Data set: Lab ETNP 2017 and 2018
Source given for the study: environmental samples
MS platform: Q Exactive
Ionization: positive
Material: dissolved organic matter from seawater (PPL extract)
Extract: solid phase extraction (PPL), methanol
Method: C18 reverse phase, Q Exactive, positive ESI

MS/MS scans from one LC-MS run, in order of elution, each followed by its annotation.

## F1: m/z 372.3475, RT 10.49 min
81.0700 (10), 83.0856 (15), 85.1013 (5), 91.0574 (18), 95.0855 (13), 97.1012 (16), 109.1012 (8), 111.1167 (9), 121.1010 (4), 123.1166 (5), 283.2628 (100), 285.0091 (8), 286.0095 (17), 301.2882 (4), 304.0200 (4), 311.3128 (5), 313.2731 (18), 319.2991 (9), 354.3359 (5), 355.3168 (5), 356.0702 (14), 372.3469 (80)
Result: Ion formula C22H46NO3+; adduct and structure open.
Fragment ions: 81.0700 C6H9+ | 83.0856 C6H11+ | 85.1013 C6H13+ | 95.0855 C7H11+ | 97.1012 C7H13+ | 109.1012 C8H13+ | 111.1167 C8H15+ | 121.1010 C9H13+ | 123.1166 C9H15+ | 283.2628 C18H35O2+ (loss of C4H11NO) | 313.2731 C19H37O3+ (loss of C3H9N) | 319.2991 C22H39O+ (loss of 2 H2O + NH3) | 354.3359 C22H44NO2+ (loss of H2O) | 372.3469 precursor

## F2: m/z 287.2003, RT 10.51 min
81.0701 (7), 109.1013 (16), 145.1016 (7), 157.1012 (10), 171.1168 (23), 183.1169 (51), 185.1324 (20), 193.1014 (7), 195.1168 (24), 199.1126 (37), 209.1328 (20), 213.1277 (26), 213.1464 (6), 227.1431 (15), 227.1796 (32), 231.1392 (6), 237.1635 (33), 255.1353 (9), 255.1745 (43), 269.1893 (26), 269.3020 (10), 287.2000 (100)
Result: Ion formula C19H27O2+; adduct and structure open.
Fragment ions: 81.0701 C6H9+ | 109.1013 C8H13+ (loss of C11H14O2) | 145.1016 C11H13+ (loss of C8H14O2) | 157.1012 C12H13+ (loss of C7H14O2) | 171.1168 C13H15+ (loss of C6H12O2) | 183.1169 C14H15+ (loss of C5H12O2) | 185.1324 C14H17+ (loss of C5H10O2) | 199.1126 C14H15O+ (loss of C5H12O) | 209.1328 C16H17+ (loss of C3H10O2) | 213.1277 C15H17O+ (loss of C4H10O) | 227.1431 C16H19O+ (loss of C3H8O) | 227.1796 C17H23+ (loss of C2H4O2) | 237.1635 C18H21+ (loss of CH6O2) | 255.1745 C18H23O+ (loss of CH4O) | 269.1893 C19H25O+ (loss of H2O) | 287.2000 precursor

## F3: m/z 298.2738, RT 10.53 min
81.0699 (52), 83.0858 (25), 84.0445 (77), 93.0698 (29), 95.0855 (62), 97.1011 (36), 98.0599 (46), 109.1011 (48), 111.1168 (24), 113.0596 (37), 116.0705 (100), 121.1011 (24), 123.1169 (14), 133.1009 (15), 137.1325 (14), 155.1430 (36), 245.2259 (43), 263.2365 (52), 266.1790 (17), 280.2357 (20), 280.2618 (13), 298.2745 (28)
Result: Ion formula C18H36NO2+; adduct and structure open.
Fragment ions: 81.0699 C6H9+ | 83.0858 C6H11+ | 93.0698 C7H9+ | 95.0855 C7H11+ | 97.1011 C7H13+ | 109.1011 C8H13+ (loss of C10H23NO2) | 111.1168 C8H15+ (loss of C10H21NO2) | 113.0596 C6H9O2+ (loss of C12H27N) | 121.1011 C9H13+ (loss of C9H23NO2) | 123.1169 C9H15+ (loss of C9H21NO2) | 133.1009 C10H13+ (loss of C8H23NO2) | 137.1325 C10H17+ (loss of C8H19NO2) | 155.1430 C10H19O+ (loss of C8H17NO) | 245.2259 C18H29+ (loss of 2 H2O + NH3) | 263.2365 C18H31O+ (loss of H2O + NH3) | 298.2745 precursor

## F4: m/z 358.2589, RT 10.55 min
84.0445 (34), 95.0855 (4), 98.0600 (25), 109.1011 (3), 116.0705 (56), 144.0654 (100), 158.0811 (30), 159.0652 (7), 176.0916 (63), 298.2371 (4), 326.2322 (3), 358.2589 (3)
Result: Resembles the [M+H]+ spectrum of aminoadipic-acid-C12:0 (CCCCCCCCCCCC(=O)NC(CCCC(=O)O)C(=O)O, m/z 344.2431); the precursor differs by +CH2. That gives C19H35NO5 ([M+H]+). Most simply one more CH2 (methylated form or homolog), position undetermined.
Fragment ions: 84.0445 C4H6NO+ | 95.0855 C7H11+ | 98.0600 C5H8NO+ | 109.1011 C8H13+ | 116.0705 C5H10NO2+ | 144.0654 C6H10NO3+ | 158.0811 C7H12NO3+ | 159.0652 C7H11O4+ (loss of C12H25NO) | 176.0916 C7H14NO4+ (loss of C12H22O) | 298.2371 C17H32NO3+ (loss of C2H4O2) | 326.2322 C18H32NO4+ (loss of CH4O) | 358.2589 precursor

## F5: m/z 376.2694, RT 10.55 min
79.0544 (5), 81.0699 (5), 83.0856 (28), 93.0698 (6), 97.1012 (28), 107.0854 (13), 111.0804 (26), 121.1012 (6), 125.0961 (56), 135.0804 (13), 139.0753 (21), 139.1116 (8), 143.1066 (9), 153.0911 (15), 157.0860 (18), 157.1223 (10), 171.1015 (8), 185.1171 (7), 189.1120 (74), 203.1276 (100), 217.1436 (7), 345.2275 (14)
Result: Ion formula C19H38NO6+; adduct and structure open.
Fragment ions: 79.0544 C6H7+ | 81.0699 C6H9+ | 83.0856 C6H11+ | 93.0698 C7H9+ | 97.1012 C7H13+ | 107.0854 C8H11+ | 111.0804 C7H11O+ | 121.1012 C9H13+ | 125.0961 C8H13O+ | 135.0804 C9H11O+ | 139.0753 C8H11O2+ | 139.1116 C9H15O+ | 143.1066 C8H15O2+ | 153.0911 C9H13O2+ | 157.0860 C8H13O3+ | 157.1223 C9H17O2+ | 171.1015 C9H15O3+ | 185.1171 C10H17O3+ (loss of C9H21NO3) | 189.1120 C9H17O4+ (loss of C10H21NO2) | 203.1276 C10H19O4+ (loss of C9H19NO2) | 217.1436 C11H21O4+ (loss of C8H17NO2) | 345.2275 C18H33O6+ (loss of CH5N)

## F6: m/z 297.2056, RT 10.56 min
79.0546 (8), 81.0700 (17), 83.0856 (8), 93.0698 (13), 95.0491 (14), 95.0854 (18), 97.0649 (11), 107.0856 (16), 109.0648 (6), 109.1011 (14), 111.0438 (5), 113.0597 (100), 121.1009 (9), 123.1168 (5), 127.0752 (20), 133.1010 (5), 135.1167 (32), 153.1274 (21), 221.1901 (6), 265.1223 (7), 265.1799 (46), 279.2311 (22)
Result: Ion formula C17H29O4+; adduct and structure open.
Fragment ions: 79.0546 C6H7+ | 81.0700 C6H9+ | 83.0856 C6H11+ | 93.0698 C7H9+ | 95.0491 C6H7O+ | 95.0854 C7H11+ | 97.0649 C6H9O+ | 107.0856 C8H11+ (loss of C9H18O4) | 109.0648 C7H9O+ (loss of C10H20O3) | 109.1011 C8H13+ (loss of C9H16O4) | 111.0438 C6H7O2+ (loss of C11H22O2) | 113.0597 C6H9O2+ (loss of C11H20O2) | 121.1009 C9H13+ (loss of C8H16O4) | 123.1168 C9H15+ (loss of C8H14O4) | 127.0752 C7H11O2+ (loss of C10H18O2) | 133.1010 C10H13+ (loss of C7H16O4) | 135.1167 C10H15+ (loss of C7H14O4) | 153.1274 C10H17O+ (loss of C7H12O3) | 221.1901 C15H25O+ (loss of C2H4O3) | 265.1799 C16H25O3+ (loss of CH4O)

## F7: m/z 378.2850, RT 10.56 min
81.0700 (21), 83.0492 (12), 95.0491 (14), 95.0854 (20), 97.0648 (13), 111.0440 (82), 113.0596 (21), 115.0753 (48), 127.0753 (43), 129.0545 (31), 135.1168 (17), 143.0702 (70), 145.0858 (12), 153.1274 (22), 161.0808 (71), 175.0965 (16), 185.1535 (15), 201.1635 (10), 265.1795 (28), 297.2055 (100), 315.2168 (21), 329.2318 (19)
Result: Likely formula C19H36O6 ([M+NH4]+, ion C19H40NO6+).
Fragment ions: 81.0700 C6H9+ | 83.0492 C5H7O+ | 95.0491 C6H7O+ | 95.0854 C7H11+ | 97.0648 C6H9O+ | 111.0440 C6H7O2+ | 113.0596 C6H9O2+ | 115.0753 C6H11O2+ | 127.0753 C7H11O2+ | 129.0545 C6H9O3+ | 135.1168 C10H15+ | 143.0702 C7H11O3+ | 145.0858 C7H13O3+ | 153.1274 C10H17O+ | 161.0808 C7H13O4+ | 175.0965 C8H15O4+ | 185.1535 C11H21O2+ (loss of C8H19NO4) | 201.1635 C15H21+ (loss of C4H19NO6) | 265.1795 C16H25O3+ (loss of C3H15NO3) | 297.2055 C17H29O4+ (loss of C2H11NO2) | 315.2168 C17H31O5+ (loss of C2H9NO) | 329.2318 C18H33O5+ (loss of CH7NO)

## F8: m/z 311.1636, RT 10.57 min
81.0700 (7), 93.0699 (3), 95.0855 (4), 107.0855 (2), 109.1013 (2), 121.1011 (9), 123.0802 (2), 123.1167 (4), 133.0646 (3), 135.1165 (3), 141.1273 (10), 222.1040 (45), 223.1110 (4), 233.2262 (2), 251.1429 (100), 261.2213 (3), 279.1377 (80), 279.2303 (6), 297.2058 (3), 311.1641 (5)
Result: Ion formula C20H23O3+; adduct and structure open.
Fragment ions: 81.0700 C6H9+ | 121.1011 C9H13+ (loss of C11H10O3) | 141.1273 C9H17O+ (loss of C11H6O2) | 222.1040 C16H14O+• | 251.1429 C18H19O+ (loss of C2H4O2) | 279.1377 C19H19O2+ (loss of CH4O) | 311.1641 precursor

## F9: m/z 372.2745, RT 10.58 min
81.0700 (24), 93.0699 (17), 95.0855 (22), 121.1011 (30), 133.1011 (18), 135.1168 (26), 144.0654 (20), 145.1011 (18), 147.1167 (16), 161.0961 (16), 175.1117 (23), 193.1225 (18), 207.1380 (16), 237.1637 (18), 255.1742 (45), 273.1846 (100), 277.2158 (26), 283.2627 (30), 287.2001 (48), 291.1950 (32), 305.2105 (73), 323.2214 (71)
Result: Ion formula C20H38NO5+; adduct and structure open.
Fragment ions: 81.0700 C6H9+ | 93.0699 C7H9+ | 95.0855 C7H11+ | 121.1011 C9H13+ | 133.1011 C10H13+ | 135.1168 C10H15+ | 145.1011 C11H13+ | 147.1167 C11H15+ | 161.0961 C11H13O+ | 175.1117 C12H15O+ (loss of C8H23NO4) | 193.1225 C12H17O2+ (loss of C8H21NO3) | 255.1742 C18H23O+ (loss of C2H15NO4) | 273.1846 C18H25O2+ (loss of C2H13NO3) | 277.2158 C18H29O2+ (loss of C2H9NO3) | 283.2627 C18H35O2+ (loss of C2H3NO3) | 287.2001 C19H27O2+ (loss of CH11NO3) | 291.1950 C18H27O3+ (loss of C2H11NO2) | 305.2105 C19H29O3+ (loss of CH9NO2) | 323.2214 C19H31O4+ (loss of CH7NO)

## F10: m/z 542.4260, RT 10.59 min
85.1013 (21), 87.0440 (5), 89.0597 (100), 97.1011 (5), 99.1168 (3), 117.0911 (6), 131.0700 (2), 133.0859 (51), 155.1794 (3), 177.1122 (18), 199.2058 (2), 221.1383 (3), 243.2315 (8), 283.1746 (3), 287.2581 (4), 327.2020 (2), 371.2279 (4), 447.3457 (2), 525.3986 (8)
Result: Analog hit: Polidocanol | CCCCCCCCCCCCOCCOCCOCCOCCOCCOCCOCCOCCOCCO | [M+NH4]+ | delta -58.0419 | -C3H6O. So [M+NH4]+ of C27H56O9. Treat the relationship as a lead only.
Fragment ions: 85.1013 C6H13+ | 87.0440 C4H7O2+ | 89.0597 C4H9O2+ | 97.1011 C7H13+ | 99.1168 C7H15+ | 117.0911 C6H13O2+ | 131.0700 C6H11O3+ | 133.0859 C6H13O3+ | 155.1794 C11H23+ | 177.1122 C8H17O4+ | 199.2058 C13H27O+ | 221.1383 C10H21O5+ | 243.2315 C15H31O2+ | 283.1746 C12H27O7+ | 327.2020 C14H31O8+ | 371.2279 C16H35O9+ (loss of C11H25N) | 525.3986 C27H57O9+ (loss of NH3)

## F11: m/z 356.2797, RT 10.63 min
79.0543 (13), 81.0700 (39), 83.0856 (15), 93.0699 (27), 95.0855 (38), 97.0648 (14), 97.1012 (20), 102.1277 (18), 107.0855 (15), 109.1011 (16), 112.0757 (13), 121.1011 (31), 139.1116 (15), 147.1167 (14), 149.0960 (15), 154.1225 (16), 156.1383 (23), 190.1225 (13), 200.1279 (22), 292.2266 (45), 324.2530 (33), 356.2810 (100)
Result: Ion formula C20H38NO4+; adduct and structure open.
Fragment ions: 79.0543 C6H7+ | 81.0700 C6H9+ | 83.0856 C6H11+ | 93.0699 C7H9+ | 95.0855 C7H11+ | 97.0648 C6H9O+ | 97.1012 C7H13+ | 102.1277 C6H16N+ | 107.0855 C8H11+ | 109.1011 C8H13+ | 112.0757 C6H10NO+ | 121.1011 C9H13+ | 139.1116 C9H15O+ | 147.1167 C11H15+ | 149.0960 C10H13O+ | 154.1225 C9H16NO+ | 156.1383 C9H18NO+ | 190.1225 C12H16NO+ (loss of C8H22O3) | 200.1279 C10H18NO3+ (loss of C10H20O) | 292.2266 C18H30NO2+ (loss of C2H8O2) | 324.2530 C19H34NO3+ (loss of CH4O) | 356.2810 precursor

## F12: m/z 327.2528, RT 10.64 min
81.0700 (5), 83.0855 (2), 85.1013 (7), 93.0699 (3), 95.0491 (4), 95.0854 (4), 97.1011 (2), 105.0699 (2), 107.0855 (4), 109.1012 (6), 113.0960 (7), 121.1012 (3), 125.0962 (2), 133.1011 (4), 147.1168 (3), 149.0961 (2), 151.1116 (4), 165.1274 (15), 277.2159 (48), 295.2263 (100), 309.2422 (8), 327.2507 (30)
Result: Likely formula C19H34O4 ([M+H]+, ion C19H35O4+).
Fragment ions: 81.0700 C6H9+ | 85.1013 C6H13+ | 95.0854 C7H11+ | 109.1012 C8H13+ | 113.0960 C7H13O+ | 165.1274 C11H17O+ (loss of C8H18O3) | 277.2159 C18H29O2+ (loss of CH6O2) | 295.2263 C18H31O3+ (loss of CH4O) | 309.2422 C19H33O3+ (loss of H2O) | 327.2507 precursor
Structure candidates for C19H34O4 [M+H]+, most likely first: methyl 9,12-dioxooctadecanoate, CCCCCCC(=O)CCC(=O)CCCCCCCC(=O)OC, p=0.22 | methyl 8,11-dioxooctadecanoate, CCCCCCCC(=O)CCC(=O)CCCCCCC(=O)OC, p=0.03 | none of these, p=0.75

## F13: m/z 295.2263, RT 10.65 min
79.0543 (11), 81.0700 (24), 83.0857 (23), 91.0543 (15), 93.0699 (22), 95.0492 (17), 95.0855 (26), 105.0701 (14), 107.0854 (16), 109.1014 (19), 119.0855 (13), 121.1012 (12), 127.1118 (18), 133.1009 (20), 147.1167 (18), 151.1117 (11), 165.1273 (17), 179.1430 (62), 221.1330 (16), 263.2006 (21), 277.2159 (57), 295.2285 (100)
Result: Ion formula C18H31O3+; adduct and structure open. May be an in-source fragment of F12.
Fragment ions: 79.0543 C6H7+ | 81.0700 C6H9+ | 83.0857 C6H11+ | 91.0543 C7H7+ | 93.0699 C7H9+ | 95.0492 C6H7O+ | 95.0855 C7H11+ | 105.0701 C8H9+ (loss of C10H22O3) | 107.0854 C8H11+ (loss of C10H20O3) | 109.1014 C8H13+ (loss of C10H18O3) | 119.0855 C9H11+ (loss of C9H20O3) | 121.1012 C9H13+ (loss of C9H18O3) | 127.1118 C8H15O+ (loss of C10H16O2) | 133.1009 C10H13+ (loss of C8H18O3) | 147.1167 C11H15+ (loss of C7H16O3) | 151.1117 C10H15O+ (loss of C8H16O2) | 165.1273 C11H17O+ (loss of C7H14O2) | 179.1430 C12H19O+ (loss of C6H12O2) | 263.2006 C17H27O2+ (loss of CH4O) | 277.2159 C18H29O2+ (loss of H2O) | 295.2285 precursor

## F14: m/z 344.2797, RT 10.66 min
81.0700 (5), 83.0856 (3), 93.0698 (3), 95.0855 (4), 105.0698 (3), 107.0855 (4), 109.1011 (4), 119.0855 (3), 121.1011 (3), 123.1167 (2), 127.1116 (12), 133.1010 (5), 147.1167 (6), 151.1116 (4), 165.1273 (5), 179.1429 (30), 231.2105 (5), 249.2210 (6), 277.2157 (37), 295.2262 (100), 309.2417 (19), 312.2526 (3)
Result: Ion formula C19H38NO4+; adduct and structure open. Likely class: Fatty Acyls.
Fragment ions: 81.0700 C6H9+ | 95.0855 C7H11+ | 107.0855 C8H11+ | 109.1011 C8H13+ | 127.1116 C8H15O+ | 133.1010 C10H13+ | 147.1167 C11H15+ (loss of C8H23NO4) | 151.1116 C10H15O+ (loss of C9H23NO3) | 165.1273 C11H17O+ (loss of C8H21NO3) | 179.1429 C12H19O+ (loss of C7H19NO3) | 231.2105 C17H27+ (loss of C2H11NO4) | 249.2210 C17H29O+ (loss of C2H9NO3) | 277.2157 C18H29O2+ (loss of CH9NO2) | 295.2262 C18H31O3+ (loss of CH7NO) | 309.2417 C19H33O3+ (loss of H2O + NH3)

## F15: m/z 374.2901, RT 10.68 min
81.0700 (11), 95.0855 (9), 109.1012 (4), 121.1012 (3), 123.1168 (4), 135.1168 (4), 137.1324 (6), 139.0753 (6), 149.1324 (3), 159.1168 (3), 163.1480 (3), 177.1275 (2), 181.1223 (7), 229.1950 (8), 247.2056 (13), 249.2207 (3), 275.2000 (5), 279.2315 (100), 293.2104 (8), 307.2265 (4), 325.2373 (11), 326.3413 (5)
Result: Likely formula C20H36O5 ([M+NH4]+, ion C20H40NO5+).
Fragment ions: 81.0700 C6H9+ | 95.0855 C7H11+ | 109.1012 C8H13+ | 135.1168 C10H15+ | 137.1324 C10H17+ | 139.0753 C8H11O2+ | 181.1223 C11H17O2+ (loss of C9H23NO3) | 229.1950 C17H25+ (loss of C3H15NO5) | 247.2056 C17H27O+ (loss of C3H13NO4) | 275.2000 C18H27O2+ (loss of C2H13NO3) | 279.2315 C18H31O2+ (loss of C2H9NO3) | 293.2104 C18H29O3+ (loss of C2H11NO2) | 307.2265 C19H31O3+ (loss of CH9NO2) | 325.2373 C19H33O4+ (loss of CH7NO)

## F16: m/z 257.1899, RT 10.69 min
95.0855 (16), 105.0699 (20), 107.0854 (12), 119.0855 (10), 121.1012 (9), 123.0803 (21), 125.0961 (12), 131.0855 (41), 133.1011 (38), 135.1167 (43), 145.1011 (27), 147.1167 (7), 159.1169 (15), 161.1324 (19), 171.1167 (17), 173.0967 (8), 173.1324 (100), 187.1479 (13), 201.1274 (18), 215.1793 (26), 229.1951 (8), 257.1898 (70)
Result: Ion formula C18H25O+; adduct and structure open.
Fragment ions: 95.0855 C7H11+ (loss of C11H14O) | 105.0699 C8H9+ (loss of C10H16O) | 107.0854 C8H11+ (loss of C10H14O) | 119.0855 C9H11+ (loss of C9H14O) | 121.1012 C9H13+ (loss of C9H12O) | 123.0803 C8H11O+ (loss of C10H14) | 125.0961 C8H13O+ (loss of C10H12) | 131.0855 C10H11+ (loss of C8H14O) | 133.1011 C10H13+ (loss of C8H12O) | 135.1167 C10H15+ (loss of C8H10O) | 145.1011 C11H13+ (loss of C7H12O) | 147.1167 C11H15+ (loss of C7H10O) | 159.1169 C12H15+ (loss of C6H10O) | 161.1324 C12H17+ (loss of C6H8O) | 171.1167 C13H15+ (loss of C5H10O) | 173.0967 C12H13O+ (loss of C6H12) | 173.1324 C13H17+ (loss of C5H8O) | 187.1479 C14H19+ (loss of C4H6O) | 201.1274 C14H17O+ (loss of C4H8) | 215.1793 C16H23+ (loss of C2H2O) | 229.1951 C17H25+ (loss of CO) | 257.1898 precursor

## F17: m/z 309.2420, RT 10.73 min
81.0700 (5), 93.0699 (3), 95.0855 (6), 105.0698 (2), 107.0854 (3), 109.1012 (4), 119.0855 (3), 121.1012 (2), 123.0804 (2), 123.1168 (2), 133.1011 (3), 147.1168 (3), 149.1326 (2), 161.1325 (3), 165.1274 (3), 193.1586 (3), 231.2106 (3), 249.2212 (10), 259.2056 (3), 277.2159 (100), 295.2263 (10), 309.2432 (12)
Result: Ion formula C19H33O3+; adduct and structure open.
Fragment ions: 81.0700 C6H9+ | 95.0855 C7H11+ | 249.2212 C17H29O+ (loss of C2H4O2) | 277.2159 C18H29O2+ (loss of CH4O) | 295.2263 C18H31O3+ (loss of CH2) | 309.2432 precursor

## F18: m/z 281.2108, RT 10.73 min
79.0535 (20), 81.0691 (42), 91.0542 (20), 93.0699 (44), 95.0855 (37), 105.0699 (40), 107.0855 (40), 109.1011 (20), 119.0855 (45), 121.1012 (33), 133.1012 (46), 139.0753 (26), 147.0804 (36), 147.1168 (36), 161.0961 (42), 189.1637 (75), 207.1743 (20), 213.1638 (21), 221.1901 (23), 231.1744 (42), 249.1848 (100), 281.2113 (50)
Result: Ion formula C17H29O3+; adduct and structure open.
Fragment ions: 79.0535 C6H7+ | 81.0691 C6H9+ | 91.0542 C7H7+ (loss of C10H22O3) | 93.0699 C7H9+ (loss of C10H20O3) | 95.0855 C7H11+ (loss of C10H18O3) | 105.0699 C8H9+ (loss of C9H20O3) | 107.0855 C8H11+ (loss of C9H18O3) | 109.1011 C8H13+ (loss of C9H16O3) | 119.0855 C9H11+ (loss of C8H18O3) | 121.1012 C9H13+ (loss of C8H16O3) | 133.1012 C10H13+ (loss of C7H16O3) | 139.0753 C8H11O2+ (loss of C9H18O) | 147.0804 C10H11O+ (loss of C7H18O2) | 147.1168 C11H15+ (loss of C6H14O3) | 189.1637 C14H21+ (loss of C3H8O3) | 207.1743 C14H23O+ (loss of C3H6O2) | 213.1638 C16H21+ (loss of CH8O3) | 221.1901 C15H25O+ (loss of C2H4O2) | 231.1744 C16H23O+ (loss of CH6O2) | 249.1848 C16H25O2+ (loss of CH4O) | 281.2113 precursor

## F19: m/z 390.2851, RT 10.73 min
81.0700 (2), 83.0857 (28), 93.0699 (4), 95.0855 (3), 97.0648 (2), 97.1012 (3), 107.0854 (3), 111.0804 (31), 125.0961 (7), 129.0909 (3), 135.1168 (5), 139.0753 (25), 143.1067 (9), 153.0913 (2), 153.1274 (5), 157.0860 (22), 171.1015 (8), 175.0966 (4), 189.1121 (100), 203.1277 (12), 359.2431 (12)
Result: Likely formula C20H36O6 ([M+NH4]+, ion C20H40NO6+).
Fragment ions: 83.0857 C6H11+ | 111.0804 C7H11O+ | 125.0961 C8H13O+ | 135.1168 C10H15+ | 139.0753 C8H11O2+ | 143.1067 C8H15O2+ | 153.1274 C10H17O+ | 157.0860 C8H13O3+ | 171.1015 C9H15O3+ | 189.1121 C9H17O4+ | 203.1277 C10H19O4+ (loss of C10H21NO2) | 359.2431 C19H35O6+ (loss of CH5N)

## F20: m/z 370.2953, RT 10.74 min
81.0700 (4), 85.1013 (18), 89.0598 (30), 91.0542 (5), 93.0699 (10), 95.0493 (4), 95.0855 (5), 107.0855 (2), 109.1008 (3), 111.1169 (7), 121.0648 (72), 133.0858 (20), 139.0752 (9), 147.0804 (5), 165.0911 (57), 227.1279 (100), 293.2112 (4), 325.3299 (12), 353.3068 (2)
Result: Likely formula C21H36O4 ([M+NH4]+, ion C21H40NO4+). Likely class: Phenol ethers.
Fragment ions: 81.0700 C6H9+ | 85.1013 C6H13+ | 91.0542 C7H7+ | 93.0699 C7H9+ | 95.0855 C7H11+ | 111.1169 C8H15+ | 121.0648 C8H9O+ | 139.0752 C8H11O2+ | 147.0804 C10H11O+ | 165.0911 C10H13O2+ | 227.1279 C12H19O4+ (loss of C9H21N) | 293.2112 C18H29O3+ (loss of C3H11NO)
Structure candidates for C21H36O4 [M+NH4]+, most likely first: CCCCCCC(C)(C)c1ccc(OCCOCCOCCO)cc1, p=0.29 | none of these, p=0.71
